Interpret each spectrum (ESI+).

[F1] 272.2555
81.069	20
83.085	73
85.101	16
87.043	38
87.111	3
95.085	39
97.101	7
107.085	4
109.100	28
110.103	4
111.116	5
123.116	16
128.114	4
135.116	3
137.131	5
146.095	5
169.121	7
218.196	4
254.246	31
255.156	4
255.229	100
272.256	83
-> The ion is C16H34NO2+. Class: Organonitrogen compounds. tR 5.2 min.
Fragment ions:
81.069: C6H9+
83.085: C6H11+
85.101: C6H13+
87.043: C4H7O2+
95.085: C7H11+
97.101: C7H13+
107.085: C8H11+
109.100: C8H13+
111.116: C8H15+
123.116: C9H15+
137.131: C10H17+
254.246: C16H32NO+
255.229: C16H31O2+
272.256: C16H34NO2+ precursor

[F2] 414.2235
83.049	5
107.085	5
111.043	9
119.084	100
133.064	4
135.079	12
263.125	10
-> The ion is C24H32NO5+. tR 5.2 min.
Fragment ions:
83.049: C5H7O+
107.085: C8H11+
111.043: C6H7O2+
119.084: C9H11+
135.079: C9H11O+
263.125: C15H19O4+

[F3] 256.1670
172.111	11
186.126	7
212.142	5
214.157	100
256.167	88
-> The ion is C17H22NO+. tR 5.3 min.
Fragment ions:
172.111: C12H14N+
186.126: C13H16N+
212.142: C15H18N+
214.157: C15H20N+
256.167: C17H22NO+ precursor

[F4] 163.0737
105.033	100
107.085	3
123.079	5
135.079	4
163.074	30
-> The ion is C10H11O2+. tR 5.4 min.
Fragment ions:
105.033: C7H5O+
163.074: C10H11O2+ precursor

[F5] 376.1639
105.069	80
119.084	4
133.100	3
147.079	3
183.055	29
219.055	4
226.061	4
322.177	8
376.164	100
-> The ion is C21H27ClNO3+. Class: Prenol lipids. tR 5.4 min.
Fragment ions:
105.069: C8H9+
119.084: C9H11+
183.055: C10H12ClO+
219.055: C13H12ClO+
226.061: C11H13ClNO2+
322.177: C21H24NO2+
376.164: C21H27ClNO3+ precursor

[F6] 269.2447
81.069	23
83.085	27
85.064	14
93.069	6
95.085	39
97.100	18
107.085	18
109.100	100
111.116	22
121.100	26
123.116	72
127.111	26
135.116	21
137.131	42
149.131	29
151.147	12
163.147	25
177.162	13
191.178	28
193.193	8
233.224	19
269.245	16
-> The ion is C17H33O2+. tR 5.4 min.
Fragment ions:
81.069: C6H9+
83.085: C6H11+
85.064: C5H9O+
93.069: C7H9+
95.085: C7H11+
97.100: C7H13+
107.085: C8H11+
109.100: C8H13+
111.116: C8H15+
121.100: C9H13+
123.116: C9H15+
127.111: C8H15O+
135.116: C10H15+
137.131: C10H17+
151.147: C11H19+
191.178: C14H23+
193.193: C14H25+
233.224: C17H29+
269.245: C17H33O2+ precursor

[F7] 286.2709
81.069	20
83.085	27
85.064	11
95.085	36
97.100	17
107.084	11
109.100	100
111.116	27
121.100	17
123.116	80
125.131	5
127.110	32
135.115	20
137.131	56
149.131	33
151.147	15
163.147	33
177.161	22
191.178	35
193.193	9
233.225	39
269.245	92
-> Likely formula C17H32O2 ([M+NH4]+, ion C17H36NO2+). tR 5.4 min.
Fragment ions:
81.069: C6H9+
83.085: C6H11+
85.064: C5H9O+
95.085: C7H11+
97.100: C7H13+
107.084: C8H11+
109.100: C8H13+
111.116: C8H15+
121.100: C9H13+
123.116: C9H15+
125.131: C9H17+
127.110: C8H15O+
135.115: C10H15+
137.131: C10H17+
149.131: C11H17+
151.147: C11H19+
191.178: C14H23+
193.193: C14H25+
233.225: C17H29+
269.245: C17H33O2+

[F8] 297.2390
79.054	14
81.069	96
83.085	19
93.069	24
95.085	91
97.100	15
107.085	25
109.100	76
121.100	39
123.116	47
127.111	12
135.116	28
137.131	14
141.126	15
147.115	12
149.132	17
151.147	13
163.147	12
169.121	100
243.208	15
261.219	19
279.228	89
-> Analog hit: FA 18:2 | [M+H-H2O]+ | delta +34.0055 | +H2O2. That gives C18H33O3+. Reads as two hydroxyls across a double bond. Treat the relationship as a lead only. tR 5.5 min.
Fragment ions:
79.054: C6H7+
81.069: C6H9+
83.085: C6H11+
93.069: C7H9+
95.085: C7H11+
97.100: C7H13+
107.085: C8H11+
109.100: C8H13+
121.100: C9H13+
123.116: C9H15+
127.111: C8H15O+
135.116: C10H15+
137.131: C10H17+
141.126: C9H17O+
147.115: C11H15+
149.132: C11H17+
151.147: C11H19+
163.147: C12H19+
169.121: C10H17O2+

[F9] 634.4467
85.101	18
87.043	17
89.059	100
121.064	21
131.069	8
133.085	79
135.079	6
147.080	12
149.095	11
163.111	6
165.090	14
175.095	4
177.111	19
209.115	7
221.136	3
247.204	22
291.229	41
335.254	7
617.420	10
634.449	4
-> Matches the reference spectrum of Nonoxynol-9. Formula C33H60O10, ion [M+NH4]+, structure CCCCCCCCCc1ccc(OCCOCCOCCOCCOCCOCCOCCOCCOCCO)cc1. Compound class: Phenol ethers. tR 5.6 min.
Fragment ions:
85.101: C6H13+
87.043: C4H7O2+
89.059: C4H9O2+
121.064: C8H9O+
131.069: C6H11O3+
133.085: C6H13O3+
135.079: C9H11O+
147.080: C10H11O+
149.095: C10H13O+
163.111: C11H15O+
165.090: C10H13O2+
175.095: C8H15O4+
177.111: C8H17O4+
209.115: C12H17O3+
221.136: C10H21O5+
247.204: C17H27O+
291.229: C19H31O2+
634.449: C33H64NO10+ precursor

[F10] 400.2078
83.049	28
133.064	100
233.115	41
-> Likely formula C23H26O5 ([M+NH4]+, ion C23H30NO5+). Class: Benzene and substituted derivatives. tR 5.6 min.
Fragment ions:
83.049: C5H7O+
133.064: C9H9O+
233.115: C14H17O3+

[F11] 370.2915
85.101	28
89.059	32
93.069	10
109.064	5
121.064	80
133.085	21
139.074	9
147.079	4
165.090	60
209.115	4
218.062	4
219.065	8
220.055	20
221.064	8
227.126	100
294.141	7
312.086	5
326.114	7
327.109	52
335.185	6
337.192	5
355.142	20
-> Likely formula C21H36O4 ([M+NH4]+, ion C21H40NO4+). tR 5.6 min.
Fragment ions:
85.101: C6H13+
93.069: C7H9+
109.064: C7H9O+
121.064: C8H9O+
139.074: C8H11O2+
147.079: C10H11O+
165.090: C10H13O2+
227.126: C12H19O4+

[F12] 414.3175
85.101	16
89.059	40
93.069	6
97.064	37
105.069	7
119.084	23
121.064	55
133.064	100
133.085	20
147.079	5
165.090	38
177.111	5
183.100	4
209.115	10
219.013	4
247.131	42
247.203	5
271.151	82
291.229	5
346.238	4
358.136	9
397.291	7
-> The ion is C23H44NO5+. Class: Phenol ethers. tR 5.6 min.
Fragment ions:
85.101: C6H13+
93.069: C7H9+
97.064: C6H9O+
105.069: C8H9+
119.084: C9H11+
121.064: C8H9O+
133.064: C9H9O+
147.079: C10H11O+
165.090: C10H13O2+
183.100: C10H15O3+
209.115: C12H17O3+
271.151: C14H23O5+
397.291: C23H41O5+

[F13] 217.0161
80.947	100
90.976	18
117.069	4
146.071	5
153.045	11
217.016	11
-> Not annotated. tR 5.7 min.

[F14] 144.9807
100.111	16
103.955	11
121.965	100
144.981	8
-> Not annotated. tR 5.7 min.

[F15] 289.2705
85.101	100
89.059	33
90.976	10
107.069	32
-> Likely formula C17H36O3 ([M+H]+, ion C17H37O3+). Class: Organooxygen compounds. tR 5.8 min.
Possible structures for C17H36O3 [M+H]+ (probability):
2-(2-tridecoxyethoxy)ethanol, CCCCCCCCCCCCCOCCOCCO 39%
2-[2-(11-methyldodecoxy)ethoxy]ethanol, CC(C)CCCCCCCCCCOCCOCCO 4%
CCC(C)CCCCCCCCCOCCOCCO (in silico) 3%
none of these 54%
Fragment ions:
85.101: C6H13+
107.069: C4H11O3+

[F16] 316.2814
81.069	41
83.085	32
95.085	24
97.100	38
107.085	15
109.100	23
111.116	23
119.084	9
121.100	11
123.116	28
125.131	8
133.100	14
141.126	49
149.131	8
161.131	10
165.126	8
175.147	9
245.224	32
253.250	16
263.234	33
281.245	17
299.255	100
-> The ion is C18H38NO3+. Class: Fatty Acyls. tR 5.8 min.
Fragment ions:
81.069: C6H9+
83.085: C6H11+
95.085: C7H11+
97.100: C7H13+
107.085: C8H11+
109.100: C8H13+
111.116: C8H15+
119.084: C9H11+
121.100: C9H13+
123.116: C9H15+
125.131: C9H17+
133.100: C10H13+
141.126: C9H17O+
149.131: C11H17+
161.131: C12H17+
165.126: C11H17O+
245.224: C18H29+
253.250: C17H33O+
263.234: C18H31O+
281.245: C18H33O2+
299.255: C18H35O3+

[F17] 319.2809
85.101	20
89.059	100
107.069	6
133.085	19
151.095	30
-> The ion is C18H39O4+. Class: Organooxygen compounds. tR 5.8 min.
Fragment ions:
85.101: C6H13+
107.069: C4H11O3+
151.095: C6H15O4+

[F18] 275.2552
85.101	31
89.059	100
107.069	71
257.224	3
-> The ion is C16H35O3+. Class: Organooxygen compounds. tR 5.8 min.
Fragment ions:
85.101: C6H13+
107.069: C4H11O3+

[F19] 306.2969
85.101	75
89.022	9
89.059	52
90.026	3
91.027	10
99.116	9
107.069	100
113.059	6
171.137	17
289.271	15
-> Likely formula C17H36O3 ([M+NH4]+, ion C17H40NO3+). Class: Organooxygen compounds. tR 5.9 min.
Possible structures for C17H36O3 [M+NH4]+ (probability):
2-(2-tridecoxyethoxy)ethanol, CCCCCCCCCCCCCOCCOCCO 16%
2-[2-(11-methyldodecoxy)ethoxy]ethanol, CC(C)CCCCCCCCCCOCCOCCO 8%
CCC(C)CCCCCCCCCOCCOCCO (in silico) 3%
none of these 73%
Fragment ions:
85.101: C6H13+
99.116: C7H15+
107.069: C4H11O3+
289.271: C17H37O3+

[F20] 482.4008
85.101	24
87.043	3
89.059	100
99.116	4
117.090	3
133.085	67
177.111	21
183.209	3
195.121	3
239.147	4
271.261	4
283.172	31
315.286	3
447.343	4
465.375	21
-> Likely formula C25H52O7 ([M+NH4]+, ion C25H56NO7+). Class: Organooxygen compounds. tR 5.9 min.
Possible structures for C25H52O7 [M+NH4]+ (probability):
CCCCCCCCCCCCCOCCOCCOCCOCCOCCOCCO 30%
CC(C)CCCCCCCCCCOCCOCCOCCOCCOCCOCCO 9%
none of these 61%
Fragment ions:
85.101: C6H13+
99.116: C7H15+
283.172: C12H27O7+
465.375: C25H53O7+

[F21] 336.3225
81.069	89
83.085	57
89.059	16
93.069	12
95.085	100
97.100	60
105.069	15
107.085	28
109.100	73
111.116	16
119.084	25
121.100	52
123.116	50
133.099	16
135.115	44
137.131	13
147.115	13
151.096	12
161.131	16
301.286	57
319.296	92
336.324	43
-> Likely formula C22H41NO ([M+H]+, ion C22H42NO+). tR 5.9 min.
Fragment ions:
81.069: C6H9+
83.085: C6H11+
93.069: C7H9+
95.085: C7H11+
97.100: C7H13+
105.069: C8H9+
107.085: C8H11+
109.100: C8H13+
111.116: C8H15+
119.084: C9H11+
121.100: C9H13+
123.116: C9H15+
133.099: C10H13+
135.115: C10H15+
137.131: C10H17+
147.115: C11H15+
161.131: C12H17+
301.286: C22H37+
319.296: C22H39O+
336.324: C22H42NO+ precursor

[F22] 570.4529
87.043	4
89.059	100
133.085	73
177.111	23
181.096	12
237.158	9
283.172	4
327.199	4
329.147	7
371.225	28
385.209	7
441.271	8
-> Likely formula C29H60O9 ([M+NH4]+, ion C29H64NO9+). Class: Organooxygen compounds. tR 6.0 min.
Possible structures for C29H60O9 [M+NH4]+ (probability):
CCCCCCCCCCCC(C)OCCOCCOCCOCCOCCOCCOCCOCCO 26%
CCCCCCCCCCCCCOCCOCCOCCOCCOCCOCCOCCOCCO 14%
CCCCCCCCCCC(CC)OCCOCCOCCOCCOCCOCCOCCOCCO (in silico) 4%
CCCCCCC(CCCCCC)OCCOCCOCCOCCOCCOCCOCCOCCO (in silico) 3%
none of these 53%
Fragment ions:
89.059: C4H9O2+
133.085: C6H13O3+
177.111: C8H17O4+
371.225: C16H35O9+

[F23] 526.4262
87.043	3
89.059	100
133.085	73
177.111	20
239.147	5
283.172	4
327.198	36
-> Likely formula C27H56O8 ([M+NH4]+, ion C27H60NO8+). Class: Organooxygen compounds. tR 6.0 min.
Possible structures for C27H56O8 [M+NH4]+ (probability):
CCCCCCCCCCCCCOCCOCCOCCOCCOCCOCCOCCO 19%
CCCCCCCCCCCC(C)OCCOCCOCCOCCOCCOCCOCCO (in silico) 10%
none of these 71%
Fragment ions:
239.147: C10H23O6+
283.172: C12H27O7+
327.198: C14H31O8+

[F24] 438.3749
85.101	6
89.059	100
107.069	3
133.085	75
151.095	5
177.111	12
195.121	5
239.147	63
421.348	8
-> Likely formula C23H48O6 ([M+NH4]+, ion C23H52NO6+). Class: Organooxygen compounds. tR 6.0 min.
Possible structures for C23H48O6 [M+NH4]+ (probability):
2-[2-[2-[2-(2-tridecoxyethoxy)ethoxy]ethoxy]ethoxy]ethanol, CCCCCCCCCCCCCOCCOCCOCCOCCOCCO 30%
none of these 70%
Fragment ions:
85.101: C6H13+
151.095: C6H15O4+
195.121: C8H19O5+
239.147: C10H23O6+
421.348: C23H49O6+

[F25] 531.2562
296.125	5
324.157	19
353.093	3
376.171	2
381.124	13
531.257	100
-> Not annotated. tR 6.0 min.

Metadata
Organism or sample type: Homo sapiens
MS platform: Q Exactive
Sample: material: tooth powder; extract: methanol-water (1:1); method: C18 reverse phase, ESI positive, Q Exactive; clinical group: no disease reported
Title: phase2 1000 teeth
Accession: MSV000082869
